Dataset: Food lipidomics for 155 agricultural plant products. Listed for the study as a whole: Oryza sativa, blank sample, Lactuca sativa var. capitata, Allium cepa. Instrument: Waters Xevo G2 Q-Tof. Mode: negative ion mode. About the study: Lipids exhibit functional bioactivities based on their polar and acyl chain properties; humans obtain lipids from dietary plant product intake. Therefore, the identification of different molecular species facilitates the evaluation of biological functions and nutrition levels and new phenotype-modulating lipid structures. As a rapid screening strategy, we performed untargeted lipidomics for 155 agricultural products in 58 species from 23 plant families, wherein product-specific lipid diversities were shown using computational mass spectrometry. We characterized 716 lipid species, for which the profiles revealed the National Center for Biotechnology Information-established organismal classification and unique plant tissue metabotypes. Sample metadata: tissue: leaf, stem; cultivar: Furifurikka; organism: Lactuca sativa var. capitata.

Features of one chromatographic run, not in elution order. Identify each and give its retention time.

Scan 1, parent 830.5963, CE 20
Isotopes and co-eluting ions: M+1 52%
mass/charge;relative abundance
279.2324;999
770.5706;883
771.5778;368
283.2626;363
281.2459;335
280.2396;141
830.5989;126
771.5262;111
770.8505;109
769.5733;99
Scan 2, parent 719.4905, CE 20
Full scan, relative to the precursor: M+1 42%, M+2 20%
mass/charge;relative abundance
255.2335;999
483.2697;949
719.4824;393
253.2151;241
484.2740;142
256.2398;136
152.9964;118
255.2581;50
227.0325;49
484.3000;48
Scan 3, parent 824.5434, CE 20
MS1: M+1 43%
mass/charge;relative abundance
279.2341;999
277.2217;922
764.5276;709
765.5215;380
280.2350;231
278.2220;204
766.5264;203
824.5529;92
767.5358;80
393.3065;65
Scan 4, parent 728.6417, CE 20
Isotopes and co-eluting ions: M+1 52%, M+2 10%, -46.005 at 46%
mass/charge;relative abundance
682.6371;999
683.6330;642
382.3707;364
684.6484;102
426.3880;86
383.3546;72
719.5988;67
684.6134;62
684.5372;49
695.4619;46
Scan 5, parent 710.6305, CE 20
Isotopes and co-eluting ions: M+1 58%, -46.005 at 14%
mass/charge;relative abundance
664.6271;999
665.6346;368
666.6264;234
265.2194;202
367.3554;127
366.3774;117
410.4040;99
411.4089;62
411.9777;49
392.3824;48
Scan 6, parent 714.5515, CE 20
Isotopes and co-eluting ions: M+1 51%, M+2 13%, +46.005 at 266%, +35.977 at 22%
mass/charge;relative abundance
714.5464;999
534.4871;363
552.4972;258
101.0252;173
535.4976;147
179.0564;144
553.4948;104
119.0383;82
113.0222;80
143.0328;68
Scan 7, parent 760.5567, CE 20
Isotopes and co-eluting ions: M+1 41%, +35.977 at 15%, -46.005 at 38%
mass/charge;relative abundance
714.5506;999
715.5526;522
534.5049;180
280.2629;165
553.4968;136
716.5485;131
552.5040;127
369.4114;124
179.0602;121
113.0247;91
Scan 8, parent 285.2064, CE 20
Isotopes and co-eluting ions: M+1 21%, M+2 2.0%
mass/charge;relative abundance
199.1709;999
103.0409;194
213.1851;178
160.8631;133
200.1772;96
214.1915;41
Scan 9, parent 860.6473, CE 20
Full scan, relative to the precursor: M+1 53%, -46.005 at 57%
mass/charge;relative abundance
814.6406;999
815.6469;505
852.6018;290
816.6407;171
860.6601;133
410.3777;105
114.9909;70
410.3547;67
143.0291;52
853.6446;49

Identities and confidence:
1 (830.5963): C45H85NO10P-; most likely C44H84NO8P as [M+HCOO]-. No structure assigned. Class: Glycerophospholipids. Retention time: 4.6 min.
Peak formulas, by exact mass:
- 830.5989 C45H85NO10P- precursor
- 771.5778 C43H82NO8P-•
- 770.5706 C43H81NO8P- loss of C2H4O2
- 769.5733 C44H82O8P- loss of CH3NO2
- 283.2626 C18H35O2-
- 279.2324 C18H31O2-
2 (719.4905): C38H72O10P-; most likely C38H73O10P as [M-H]-. No structure assigned. Class: Glycerophospholipids. Confidence 0.99. Retention time: 3.9 min.
Peak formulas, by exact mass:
- 719.4824 C38H72O10P- precursor
- 483.2697 C22H44O9P-
- 255.2335 C16H31O2-
- 253.2151 C16H29O2-
- 227.0325 C6H12O7P-
- 152.9964 C3H6O5P-
3 (824.5434): [M+HCOO]- of PC 36:5, C44H78NO8P; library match, given at the level the spectrum supports. Compound class: phosphatidylcholine. Retention time: 3.8 min.
Peak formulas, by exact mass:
- 824.5529 C45H79NO10P- precursor
- 279.2341 C18H31O2-
4 (728.6417): The ion is C43H86NO7-. Class: Sphingolipids. Confidence 1.00. Retention time: 5.9 min.
Peak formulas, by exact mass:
- 684.6484 C42H86NO5- loss of CO2
- 684.6134 C41H82NO6- loss of C2H4O
- 682.6371 C42H84NO5- loss of CH2O2
- 383.3546 C24H47O3-
- 382.3707 C24H48NO2-
5 (710.6305): The ion is C43H84NO6-. Class: Sphingolipids. Retention time: 5.9 min.
Peak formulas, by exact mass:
- 664.6271 C42H82NO4- loss of CH2O2
- 367.3554 C24H47O2-
6 (714.5515): C40H76NO9-; most likely C40H77NO9 as [M-H]-. No structure assigned. Class: Sphingolipids. Confidence 0.97. Retention time: 3.9 min.
Peak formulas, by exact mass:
- 714.5464 C40H76NO9- precursor
- 553.4948 C38H65O2-
- 552.4972 C34H66NO4-
- 534.4871 C34H64NO3-
- 179.0564 C6H11O6-
- 119.0383 C7H5NO-•
- 101.0252 C4H5O3-
7 (760.5567): The ion is C41H78NO11-. Class: Sphingolipids. Confidence 0.99. Retention time: 3.9 min.
Peak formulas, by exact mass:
- 714.5506 C40H76NO9- loss of CH2O2
- 553.4968 C38H65O2-
- 534.5049 C38H64N-
- 369.4114 C25H53O-
- 280.2629 C18H34NO-
- 113.0247 C5H5O3-
8 (285.2064): C16H29O4-; most likely C16H30O4 as [M-H]-. No structure assigned. Class: Fatty Acyls. Retention time: 2.0 min.
Possible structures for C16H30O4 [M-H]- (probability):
- 0.14 4-dodecanoyloxybutanoic acid, CCCCCCCCCCCC(=O)OCCCC(=O)O
- 0.13 2-dodecanoyloxybutanoic acid, CCCCCCCCCCCC(=O)OC(CC)C(=O)O
- 0.73 not listed
Peak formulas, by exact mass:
- 213.1851 C13H25O2- loss of C3H4O2
- 199.1709 C12H23O2- loss of C4H6O2
- 103.0409 C4H7O3-
9 (860.6473): [M+HCOO]- of C46H89NO10. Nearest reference: HexCer 40:1;O4; the fit is partial. Only the total of carbons and double bonds is known. Class: hexosylceramide. Retention time: 4.8 min.
Peak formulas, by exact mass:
- 814.6406 C46H88NO10- loss of CH2O2
